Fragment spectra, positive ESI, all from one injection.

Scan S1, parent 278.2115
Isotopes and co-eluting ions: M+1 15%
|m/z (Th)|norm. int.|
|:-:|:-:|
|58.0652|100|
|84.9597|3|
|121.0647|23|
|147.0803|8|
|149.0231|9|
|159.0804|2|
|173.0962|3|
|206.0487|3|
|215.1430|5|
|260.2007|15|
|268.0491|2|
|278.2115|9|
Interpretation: Neutral formula C17H27NO2 ([M+H]+); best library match Venlafaxine, SMILES COc1ccc(C(CN(C)C)C2(O)CCCCC2)cc1. Ambiguous: Zenidolol (Cc1ccc(OCC(O)C(C)NC(C)C)c2c1CCC2) fits too. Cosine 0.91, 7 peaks. RT = 8.1 min Energy setting: 35.
Peak assignments: 58.0652 C3H8N+ | 121.0647 C8H9O+ loss of C9H19NO | 147.0803 C10H11O+ loss of C7H17NO | 215.1430 C15H19O+ loss of C2H9NO | 260.2007 C17H26NO+ loss of H2O | 278.2115 precursor

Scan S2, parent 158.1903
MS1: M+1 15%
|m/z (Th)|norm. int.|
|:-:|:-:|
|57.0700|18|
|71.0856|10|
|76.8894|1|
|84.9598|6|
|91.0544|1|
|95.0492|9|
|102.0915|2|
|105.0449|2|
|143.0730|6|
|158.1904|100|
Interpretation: Composition C10H24N+; not identified further. Class: Organonitrogen compounds. (p = 0.99). RT = 8.1 min Energy setting: 35.
Peak assignments: 57.0700 C4H9+ loss of C6H15N | 71.0856 C5H11+ loss of C5H13N | 158.1904 precursor

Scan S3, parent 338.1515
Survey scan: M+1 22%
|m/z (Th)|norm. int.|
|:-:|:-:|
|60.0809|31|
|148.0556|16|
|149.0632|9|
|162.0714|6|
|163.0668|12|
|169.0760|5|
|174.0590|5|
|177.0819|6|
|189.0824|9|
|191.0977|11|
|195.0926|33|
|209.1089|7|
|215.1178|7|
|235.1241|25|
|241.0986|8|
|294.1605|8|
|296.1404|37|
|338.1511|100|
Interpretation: Likely formula C16H20FN3O4 ([M+H]+, ion C16H21FN3O4+). (p = 0.95). RT = 8.1 min Energy setting: 35.
Peak assignments: 60.0809 C3H10N+ | 148.0556 C9H7FN+ loss of C7H14N2O4 | 149.0632 C9H8FN+• | 162.0714 C10H9FN+ loss of C6H12N2O4 | 163.0668 C9H8FN2+ loss of C7H13NO4 | 169.0760 C11H9N2+ loss of C5H12FNO4 | 174.0590 C10H7FN2+• | 177.0819 C10H10FN2+ loss of C6H11NO4 | 189.0824 C11H10FN2+ loss of C5H11NO4 | 191.0977 C11H12FN2+ loss of C5H9NO4 | 209.1089 C11H14FN2O+ loss of C5H7NO3 | 215.1178 C13H15N2O+ loss of C3H6FNO3 | 235.1241 C13H16FN2O+ loss of C3H5NO3 | 241.0986 C11H14FN2O3+ loss of C5H7NO | 294.1605 C15H21FN3O2+ loss of CO2 | 296.1404 C14H19FN3O3+ loss of C2H2O | 338.1511 precursor

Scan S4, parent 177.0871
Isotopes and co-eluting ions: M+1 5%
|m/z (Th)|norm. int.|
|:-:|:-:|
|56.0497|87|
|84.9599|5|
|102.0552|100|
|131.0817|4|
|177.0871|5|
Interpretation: Likely formula C6H12N2O4 ([M+H]+, ion C6H13N2O4+). Class: Carboxylic acids and derivatives. (p = 0.97). RT = 8.1 min Energy setting: 35.
Peak assignments: 56.0497 C3H6N+ loss of C3H7NO4 | 102.0552 C4H8NO2+ loss of C2H5NO2 | 131.0817 C5H11N2O2+ loss of CH2O2 | 177.0871 precursor
Chance of each structure for C6H12N2O4 [M+H]+: Ethylenediaminediacetic acid, O=C(O)CNCCNCC(=O)O: 41% | 2-[2-aminoethyl(carboxymethyl)amino]acetic acid, NCCN(CC(=O)O)CC(=O)O: 11% | none of these: 48%

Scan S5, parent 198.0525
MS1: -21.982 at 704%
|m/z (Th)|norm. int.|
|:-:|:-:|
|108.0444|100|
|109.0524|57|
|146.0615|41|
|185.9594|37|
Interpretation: Composition C10H9NNaO2+; not identified further. Another ion of the same compound would help confirm this. (p = 0.97). RT = 8.1 min Energy setting: 35.
Peak assignments: 108.0444 C6H6NO+ loss of C4H3NaO | 109.0524 C6H7NO+•

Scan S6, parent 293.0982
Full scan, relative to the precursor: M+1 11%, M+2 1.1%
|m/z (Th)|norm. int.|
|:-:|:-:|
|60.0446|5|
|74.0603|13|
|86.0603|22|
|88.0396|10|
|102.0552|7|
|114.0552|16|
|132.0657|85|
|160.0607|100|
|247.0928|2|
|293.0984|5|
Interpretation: Level 2: EDTA | C10H16N2O8 | [M+H]+ | O=C(O)CN(CCN(CC(=O)O)CC(=O)O)CC(=O)O. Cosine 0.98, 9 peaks. RT = 8.2 min Energy setting: 35.
Peak assignments: 60.0446 C2H6NO+ | 74.0603 C3H8NO+ | 86.0603 C4H8NO+ | 88.0396 C3H6NO2+ | 102.0552 C4H8NO2+ loss of C6H9NO6 | 114.0552 C5H8NO2+ loss of C5H9NO6 | 132.0657 C5H10NO3+ loss of C5H7NO5 | 160.0607 C6H10NO4+ (piece *CCN(CC(=O)O)CC(=O)O) | 247.0928 C9H15N2O6+ loss of CH2O2 | 293.0984 precursor

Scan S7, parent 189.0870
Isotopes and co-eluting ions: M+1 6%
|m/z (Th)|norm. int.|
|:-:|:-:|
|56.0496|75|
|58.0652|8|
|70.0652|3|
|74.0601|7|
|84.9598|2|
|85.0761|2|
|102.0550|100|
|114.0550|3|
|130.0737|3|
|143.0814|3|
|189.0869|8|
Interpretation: Composition C7H13N2O4+; not identified further. Class: Carboxylic acids and derivatives. May be an in-source fragment. (p = 1.00). RT = 8.2 min Energy setting: 35.
Peak assignments: 56.0496 C3H6N+ loss of C4H7NO4 | 58.0652 C3H8N+ loss of C4H5NO4 | 74.0601 C3H8NO+ loss of C4H5NO3 | 102.0550 C4H8NO2+ loss of C3H5NO2 | 189.0869 precursor

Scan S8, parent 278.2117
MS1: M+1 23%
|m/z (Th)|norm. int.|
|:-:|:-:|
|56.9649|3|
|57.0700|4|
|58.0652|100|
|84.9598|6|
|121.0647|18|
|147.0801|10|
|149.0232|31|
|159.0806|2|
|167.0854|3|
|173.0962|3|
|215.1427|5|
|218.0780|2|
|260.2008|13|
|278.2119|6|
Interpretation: [M+H]+ of C17H27NO2: Venlafaxine, COc1ccc(C(CN(C)C)C2(O)CCCCC2)cc1. (p = 0.92). RT = 8.2 min Energy setting: 35.
Peak assignments: 57.0700 C4H9+ | 58.0652 C3H8N+ dimethyliminium | 121.0647 C8H9O+ loss of C9H19NO | 147.0801 C10H11O+ loss of C7H17NO | 215.1427 C15H19O+ loss of C2H9NO | 260.2008 C17H26NO+ loss of H2O | 278.2119 precursor
Chance of each structure for C17H27NO2 [M+H]+: Venlafaxine, COc1ccc(C(CN(C)C)C2(O)CCCCC2)cc1: 92% | none of these: 8%

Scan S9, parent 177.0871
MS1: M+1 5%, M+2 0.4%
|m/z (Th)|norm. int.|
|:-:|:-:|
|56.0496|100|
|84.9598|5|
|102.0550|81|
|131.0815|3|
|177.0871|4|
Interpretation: Likely formula C6H12N2O4 ([M+H]+, ion C6H13N2O4+). (p = 0.99). RT = 8.2 min Energy setting: 35.
Peak assignments: 56.0496 C3H6N+ loss of C3H7NO4 | 102.0550 C4H8NO2+ loss of C2H5NO2 | 177.0871 precursor
Chance of each structure for C6H12N2O4 [M+H]+: Ethylenediaminediacetic acid, O=C(O)CNCCNCC(=O)O: 41% | 2-amino-3-(carboxymethylamino)butanoic acid, CC(NCC(=O)O)C(N)C(=O)O: 5% | 2-amino-4-(carboxymethylamino)butanoic acid, NC(CCNCC(=O)O)C(=O)O (in silico): 3% | none of these: 51%

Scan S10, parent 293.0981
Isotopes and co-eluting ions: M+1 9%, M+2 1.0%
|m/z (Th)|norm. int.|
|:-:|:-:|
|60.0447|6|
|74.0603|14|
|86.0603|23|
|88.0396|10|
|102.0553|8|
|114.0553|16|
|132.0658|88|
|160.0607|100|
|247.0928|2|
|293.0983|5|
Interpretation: [M+H]+, C10H16N2O8, O=C(O)CN(CCN(CC(=O)O)CC(=O)O)CC(=O)O, EDTA [level 2]. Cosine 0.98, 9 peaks. RT = 8.2 min Energy setting: 35.
Peak assignments: 60.0447 C2H6NO+ | 74.0603 C3H8NO+ | 86.0603 C4H8NO+ | 88.0396 C3H6NO2+ | 102.0553 C4H8NO2+ loss of C6H9NO6 | 114.0553 C5H8NO2+ loss of C5H9NO6 | 132.0658 C5H10NO3+ loss of C5H7NO5 | 160.0607 C6H10NO4+ (piece *CCN(CC(=O)O)CC(=O)O) | 247.0928 C9H15N2O6+ loss of CH2O2 | 293.0983 precursor

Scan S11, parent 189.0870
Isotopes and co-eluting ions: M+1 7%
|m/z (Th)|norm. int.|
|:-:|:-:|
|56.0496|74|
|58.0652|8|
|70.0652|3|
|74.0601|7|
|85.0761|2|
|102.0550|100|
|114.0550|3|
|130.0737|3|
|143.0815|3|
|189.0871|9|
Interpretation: Composition C7H13N2O4+; not identified further. May be an in-source fragment. (p = 1.00). RT = 8.2 min Energy setting: 35.
Peak assignments: 56.0496 C3H6N+ loss of C4H7NO4 | 58.0652 C3H8N+ loss of C4H5NO4 | 74.0601 C3H8NO+ loss of C4H5NO3 | 102.0550 C4H8NO2+ loss of C3H5NO2 | 189.0871 precursor

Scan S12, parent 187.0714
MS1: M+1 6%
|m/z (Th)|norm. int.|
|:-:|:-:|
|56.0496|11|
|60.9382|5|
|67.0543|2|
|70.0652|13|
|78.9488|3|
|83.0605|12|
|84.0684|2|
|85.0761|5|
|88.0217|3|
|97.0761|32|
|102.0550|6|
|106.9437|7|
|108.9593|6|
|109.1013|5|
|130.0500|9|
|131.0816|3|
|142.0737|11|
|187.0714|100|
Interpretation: Composition C7H11N2O4+; not identified further. (p = 0.99). RT = 8.2 min Energy setting: 35.
Peak assignments: 56.0496 C3H6N+ loss of C4H5NO4 | 67.0543 C5H7+ loss of C2H4N2O4 | 70.0652 C4H8N+ loss of C3H3NO4 | 83.0605 C4H7N2+ loss of C3H4O4 | 85.0761 C4H9N2+ loss of C3H2O4 | 97.0761 C5H9N2+ loss of C2H2O4 | 102.0550 C4H8NO2+ loss of C3H3NO2 | 130.0500 C5H8NO3+ loss of C2H3NO | 131.0816 C5H11N2O2+ loss of C2O2 | 187.0714 precursor

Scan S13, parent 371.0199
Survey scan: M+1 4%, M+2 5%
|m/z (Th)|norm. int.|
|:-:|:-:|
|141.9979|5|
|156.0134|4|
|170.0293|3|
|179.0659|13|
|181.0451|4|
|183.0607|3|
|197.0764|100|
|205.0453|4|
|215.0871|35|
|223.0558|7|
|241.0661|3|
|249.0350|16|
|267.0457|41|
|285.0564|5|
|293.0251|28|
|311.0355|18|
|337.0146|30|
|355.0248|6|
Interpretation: No annotation. RT = 8.2 min Energy setting: 35.

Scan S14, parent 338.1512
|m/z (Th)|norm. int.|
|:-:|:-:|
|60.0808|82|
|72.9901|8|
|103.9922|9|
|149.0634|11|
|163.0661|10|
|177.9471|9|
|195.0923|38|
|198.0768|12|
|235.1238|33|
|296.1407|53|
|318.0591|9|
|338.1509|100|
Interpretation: Likely formula C16H20FN3O4 ([M+H]+, ion C16H21FN3O4+). Class: Oxazinanes. (p = 1.00). RT = 8.2 min Energy setting: 35.
Peak assignments: 60.0808 C3H10N+ | 149.0634 C9H8FN+• | 163.0661 C9H8FN2+ loss of C7H13NO4 | 198.0768 C9H12NO4+ loss of C7H9FN2 | 235.1238 C13H16FN2O+ loss of C3H5NO3 | 296.1407 C14H19FN3O3+ loss of C2H2O | 338.1509 precursor

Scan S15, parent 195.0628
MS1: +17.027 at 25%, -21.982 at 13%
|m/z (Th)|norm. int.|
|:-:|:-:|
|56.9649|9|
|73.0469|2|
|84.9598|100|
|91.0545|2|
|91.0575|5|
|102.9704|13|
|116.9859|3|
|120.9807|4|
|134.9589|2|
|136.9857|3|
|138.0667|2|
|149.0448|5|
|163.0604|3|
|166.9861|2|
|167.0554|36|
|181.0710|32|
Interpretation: Unknown. RT = 8.2 min Energy setting: 35.

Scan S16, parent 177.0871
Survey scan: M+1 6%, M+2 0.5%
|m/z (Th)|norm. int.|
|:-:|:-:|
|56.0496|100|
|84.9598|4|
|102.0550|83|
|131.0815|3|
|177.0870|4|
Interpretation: Likely formula C6H12N2O4 ([M+H]+, ion C6H13N2O4+). (p = 0.97). RT = 8.2 min Energy setting: 35.
Peak assignments: 56.0496 C3H6N+ loss of C3H7NO4 | 102.0550 C4H8NO2+ loss of C2H5NO2 | 177.0870 precursor
Chance of each structure for C6H12N2O4 [M+H]+: Ethylenediaminediacetic acid, O=C(O)CNCCNCC(=O)O: 41% | 2-[2-aminoethyl(carboxymethyl)amino]acetic acid, NCCN(CC(=O)O)CC(=O)O: 11% | none of these: 48%

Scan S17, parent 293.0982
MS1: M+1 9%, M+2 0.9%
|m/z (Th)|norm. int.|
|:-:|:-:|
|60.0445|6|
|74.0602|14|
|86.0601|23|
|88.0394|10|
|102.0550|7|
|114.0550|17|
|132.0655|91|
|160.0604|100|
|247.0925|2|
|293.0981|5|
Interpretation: [M+H]+, C10H16N2O8, O=C(O)CN(CCN(CC(=O)O)CC(=O)O)CC(=O)O, EDTA [level 2]. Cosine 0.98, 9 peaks. RT = 8.3 min Energy setting: 35.
Peak assignments: 60.0445 C2H6NO+ | 74.0602 C3H8NO+ | 86.0601 C4H8NO+ | 88.0394 C3H6NO2+ | 102.0550 C4H8NO2+ loss of C6H9NO6 | 114.0550 C5H8NO2+ loss of C5H9NO6 | 132.0655 C5H10NO3+ loss of C5H7NO5 | 160.0604 C6H10NO4+ (piece *CCN(CC(=O)O)CC(=O)O) | 247.0925 C9H15N2O6+ loss of CH2O2 | 293.0981 precursor

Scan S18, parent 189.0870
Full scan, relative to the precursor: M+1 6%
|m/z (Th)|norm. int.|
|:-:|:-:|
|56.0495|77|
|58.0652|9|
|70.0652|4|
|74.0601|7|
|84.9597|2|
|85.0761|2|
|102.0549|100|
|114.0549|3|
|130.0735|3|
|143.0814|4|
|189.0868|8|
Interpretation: Composition C7H13N2O4+; not identified further. May be an in-source fragment. (p = 1.00). RT = 8.3 min Energy setting: 35.
Peak assignments: 56.0495 C3H6N+ loss of C4H7NO4 | 58.0652 C3H8N+ loss of C4H5NO4 | 74.0601 C3H8NO+ loss of C4H5NO3 | 102.0549 C4H8NO2+ loss of C3H5NO2 | 189.0868 precursor

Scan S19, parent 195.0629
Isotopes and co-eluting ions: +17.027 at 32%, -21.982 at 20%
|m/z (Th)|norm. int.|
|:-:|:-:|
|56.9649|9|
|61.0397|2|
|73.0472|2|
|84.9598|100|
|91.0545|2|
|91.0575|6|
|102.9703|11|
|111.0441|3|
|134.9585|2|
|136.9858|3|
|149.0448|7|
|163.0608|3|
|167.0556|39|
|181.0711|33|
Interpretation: No annotation. RT = 8.3 min Energy setting: 35.

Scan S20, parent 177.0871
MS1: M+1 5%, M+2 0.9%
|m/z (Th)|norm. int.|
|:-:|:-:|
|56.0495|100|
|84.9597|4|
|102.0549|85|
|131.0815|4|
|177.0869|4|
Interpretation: Likely formula C6H12N2O4 ([M+H]+, ion C6H13N2O4+). Class: Carboxylic acids and derivatives. (p = 0.99). RT = 8.3 min Energy setting: 35.
Peak assignments: 56.0495 C3H6N+ loss of C3H7NO4 | 102.0549 C4H8NO2+ loss of C2H5NO2 | 177.0869 precursor
Chance of each structure for C6H12N2O4 [M+H]+: Ethylenediaminediacetic acid, O=C(O)CNCCNCC(=O)O: 41% | 2-amino-3-(carboxymethylamino)butanoic acid, CC(NCC(=O)O)C(N)C(=O)O: 5% | 2-amino-4-(carboxymethylamino)butanoic acid, NC(CCNCC(=O)O)C(=O)O (in silico): 3% | none of these: 51%

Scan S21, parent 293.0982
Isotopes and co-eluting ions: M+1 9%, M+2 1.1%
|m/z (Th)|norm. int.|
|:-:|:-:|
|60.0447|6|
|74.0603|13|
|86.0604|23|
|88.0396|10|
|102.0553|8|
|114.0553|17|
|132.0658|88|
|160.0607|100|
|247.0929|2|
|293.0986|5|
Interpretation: Putatively EDTA (C10H16N2O8, [M+H]+): C(=O)(O)CN(CCN(CC(=O)O)CC(=O)O)CC(=O)O. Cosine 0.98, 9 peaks. RT = 8.3 min Energy setting: 35.
Peak assignments: 60.0447 C2H6NO+ | 74.0603 C3H8NO+ | 86.0604 C4H8NO+ | 88.0396 C3H6NO2+ | 102.0553 C4H8NO2+ loss of C6H9NO6 | 114.0553 C5H8NO2+ loss of C5H9NO6 | 132.0658 C5H10NO3+ loss of C5H7NO5 | 160.0607 C6H10NO4+ (piece *CCN(CC(=O)O)CC(=O)O) | 247.0929 C9H15N2O6+ loss of CH2O2 | 293.0986 precursor

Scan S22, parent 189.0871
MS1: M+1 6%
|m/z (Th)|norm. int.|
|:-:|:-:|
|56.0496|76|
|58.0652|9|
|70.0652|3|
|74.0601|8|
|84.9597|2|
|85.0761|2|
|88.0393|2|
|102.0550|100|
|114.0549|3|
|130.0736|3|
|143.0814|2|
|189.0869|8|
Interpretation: Composition C7H13N2O4+; not identified further. May be an in-source fragment. (p = 1.00). RT = 8.3 min Energy setting: 35.
Peak assignments: 56.0496 C3H6N+ loss of C4H7NO4 | 58.0652 C3H8N+ loss of C4H5NO4 | 74.0601 C3H8NO+ loss of C4H5NO3 | 102.0550 C4H8NO2+ loss of C3H5NO2 | 189.0869 precursor

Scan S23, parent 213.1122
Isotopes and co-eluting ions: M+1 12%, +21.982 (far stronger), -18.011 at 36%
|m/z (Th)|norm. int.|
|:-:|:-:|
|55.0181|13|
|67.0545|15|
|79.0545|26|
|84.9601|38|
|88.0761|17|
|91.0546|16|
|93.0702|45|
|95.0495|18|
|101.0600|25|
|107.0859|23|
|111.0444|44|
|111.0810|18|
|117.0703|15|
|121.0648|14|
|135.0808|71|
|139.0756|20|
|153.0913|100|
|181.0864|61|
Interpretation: Composition C11H17O4+; not identified further. (p = 1.00). RT = 8.3 min Energy setting: 35.
Peak assignments: 55.0181 C3H3O+ loss of C8H14O3 | 67.0545 C5H7+ loss of C6H10O4 | 79.0545 C6H7+ loss of C5H10O4 | 91.0546 C7H7+ loss of C4H10O4 | 93.0702 C7H9+ loss of C4H8O4 | 95.0495 C6H7O+ loss of C5H10O3 | 101.0600 C5H9O2+ loss of C6H8O2 | 107.0859 C8H11+ loss of C3H6O4 | 111.0444 C6H7O2+ loss of C5H10O2 | 111.0810 C7H11O+ loss of C4H6O3 | 117.0703 C9H9+ loss of C2H8O4 | 121.0648 C8H9O+ loss of C3H8O3 | 135.0808 C9H11O+ loss of C2H6O3 | 139.0756 C8H11O2+ loss of C3H6O2 | 153.0913 C9H13O2+ loss of C2H4O2 | 181.0864 C10H13O3+ loss of CH4O

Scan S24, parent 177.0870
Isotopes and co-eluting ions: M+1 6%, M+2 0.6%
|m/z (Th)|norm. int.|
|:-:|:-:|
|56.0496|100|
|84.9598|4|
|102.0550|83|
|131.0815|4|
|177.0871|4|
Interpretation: Likely formula C6H12N2O4 ([M+H]+, ion C6H13N2O4+). Class: Carboxylic acids and derivatives. (p = 0.97). RT = 8.4 min Energy setting: 35.
Peak assignments: 56.0496 C3H6N+ loss of C3H7NO4 | 102.0550 C4H8NO2+ loss of C2H5NO2 | 177.0871 precursor
Chance of each structure for C6H12N2O4 [M+H]+: Ethylenediaminediacetic acid, O=C(O)CNCCNCC(=O)O: 41% | 2-[2-aminoethyl(carboxymethyl)amino]acetic acid, NCCN(CC(=O)O)CC(=O)O: 11% | none of these: 48%

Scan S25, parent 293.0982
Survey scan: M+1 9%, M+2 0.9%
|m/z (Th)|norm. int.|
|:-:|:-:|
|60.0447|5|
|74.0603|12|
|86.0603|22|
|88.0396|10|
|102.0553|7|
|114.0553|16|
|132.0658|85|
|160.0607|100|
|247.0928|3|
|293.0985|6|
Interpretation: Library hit: EDTA; C10H16N2O8; [M+H]+; O=C(O)CN(CCN(CC(=O)O)CC(=O)O)CC(=O)O. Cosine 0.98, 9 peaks. RT = 8.4 min Energy setting: 35.
Peak assignments: 60.0447 C2H6NO+ | 74.0603 C3H8NO+ | 86.0603 C4H8NO+ | 88.0396 C3H6NO2+ | 102.0553 C4H8NO2+ loss of C6H9NO6 | 114.0553 C5H8NO2+ loss of C5H9NO6 | 132.0658 C5H10NO3+ loss of C5H7NO5 | 160.0607 C6H10NO4+ (piece *CCN(CC(=O)O)CC(=O)O) | 247.0928 C9H15N2O6+ loss of CH2O2 | 293.0985 precursor

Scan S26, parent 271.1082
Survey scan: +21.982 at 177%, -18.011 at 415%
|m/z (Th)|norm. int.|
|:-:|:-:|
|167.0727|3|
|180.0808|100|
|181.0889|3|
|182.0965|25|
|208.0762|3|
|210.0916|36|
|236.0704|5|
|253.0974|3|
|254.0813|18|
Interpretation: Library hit: 10,11-Dihydro-10,11-dihydroxycarbamazepine; C15H14N2O3; [M+H]+; NC(=O)N1c2ccccc2C(O)C(O)c2ccccc21. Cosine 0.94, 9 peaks. RT = 8.4 min Energy setting: 35.
Peak assignments: 180.0808 C13H10N+ loss of C2H5NO3 | 182.0965 C13H12N+ loss of C2H3NO3 | 208.0762 C14H10NO+ loss of CH5NO2 | 210.0916 C14H12NO+ loss of CH3NO2 | 236.0704 C15H10NO2+ loss of H2O + NH3 | 253.0974 C15H13N2O2+ loss of H2O | 254.0813 C15H12NO3+ loss of NH3

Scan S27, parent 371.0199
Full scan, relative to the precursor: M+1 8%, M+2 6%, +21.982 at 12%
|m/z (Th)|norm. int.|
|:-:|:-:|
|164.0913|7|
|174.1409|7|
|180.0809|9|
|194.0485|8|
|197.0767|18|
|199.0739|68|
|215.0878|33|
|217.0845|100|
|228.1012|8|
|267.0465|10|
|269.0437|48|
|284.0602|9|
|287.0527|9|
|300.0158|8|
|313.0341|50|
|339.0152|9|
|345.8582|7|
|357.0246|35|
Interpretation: Unassigned. RT = 8.4 min Energy setting: 35.

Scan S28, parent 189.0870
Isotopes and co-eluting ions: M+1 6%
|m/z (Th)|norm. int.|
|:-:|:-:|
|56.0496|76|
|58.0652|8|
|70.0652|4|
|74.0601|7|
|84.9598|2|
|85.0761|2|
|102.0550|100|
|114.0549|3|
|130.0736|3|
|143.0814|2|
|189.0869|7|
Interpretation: Composition C7H13N2O4+; not identified further. Class: Carboxylic acids and derivatives. May be an in-source fragment. (p = 1.00). RT = 8.4 min Energy setting: 35.
Peak assignments: 56.0496 C3H6N+ loss of C4H7NO4 | 58.0652 C3H8N+ loss of C4H5NO4 | 74.0601 C3H8NO+ loss of C4H5NO3 | 102.0550 C4H8NO2+ loss of C3H5NO2 | 189.0869 precursor

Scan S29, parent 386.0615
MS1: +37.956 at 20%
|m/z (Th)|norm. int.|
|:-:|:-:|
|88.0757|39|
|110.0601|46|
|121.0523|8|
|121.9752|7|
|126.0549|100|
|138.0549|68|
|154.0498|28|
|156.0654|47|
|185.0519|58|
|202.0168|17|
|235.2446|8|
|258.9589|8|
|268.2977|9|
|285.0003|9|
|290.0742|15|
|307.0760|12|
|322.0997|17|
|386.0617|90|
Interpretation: Likely formula C15H13F2N3O5S ([M+H]+, ion C15H14F2N3O5S+). (p = 0.93). RT = 8.4 min Energy setting: 35.
Peak assignments: 88.0757 C4H10NO+ | 110.0601 C6H8NO+ | 126.0549 C6H8NO2+ | 138.0549 C7H8NO2+ | 202.0168 C7H8NO4S+ loss of C8H6F2N2O | 290.0742 C14H10F2N3O2+ loss of CH4O3S | 307.0760 C14H11F2N3O3+• | 322.0997 C15H14F2N3O3+ loss of O2S | 386.0617 precursor
Chance of each structure for C15H13F2N3O5S [M+H]+: COc1c(CS(=O)(=O)c2nc3ccc(OC(F)F)cc3[nH]2)[nH]ccc1=O (in silico): 18% | none of these: 82%

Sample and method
Instrument: Thermo Orbitrap ID-X tribrid
This injection: run type: pooled QC; chromatography: Reversed phase; Thermo Accucore C18 (100 2.1mm, 2.6um); material: Blood (plasma)
Dataset: Metabolomics of COVID patients
Accession: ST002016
